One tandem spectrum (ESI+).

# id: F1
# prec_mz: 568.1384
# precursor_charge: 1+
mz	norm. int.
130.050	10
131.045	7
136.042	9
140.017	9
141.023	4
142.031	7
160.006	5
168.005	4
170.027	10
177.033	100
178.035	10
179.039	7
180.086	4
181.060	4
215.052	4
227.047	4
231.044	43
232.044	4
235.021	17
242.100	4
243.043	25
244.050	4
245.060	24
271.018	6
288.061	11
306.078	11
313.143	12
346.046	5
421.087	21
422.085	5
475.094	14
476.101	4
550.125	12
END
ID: Formula C20H22FN9O8S ([M+H]+), rings plus double bonds: 14. No structure assigned. Retention 0.6 min.
Peaks: m/z 130.050 C5H8NO3+; m/z 131.045 C4H7N2O3+; m/z 136.042 C4H10NO2S+; m/z 142.031 C6H5FNO2+; m/z 160.006 C5H6NO3S+; m/z 170.027 C7H8NO2S+; m/z 475.094 C18H16FN8O5S+ (C2H7NO3 lost); m/z 550.125 C20H21FN9O7S+ (H2O lost)

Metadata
Organism or sample type: Mus musculus
Acquired on: impact
Method: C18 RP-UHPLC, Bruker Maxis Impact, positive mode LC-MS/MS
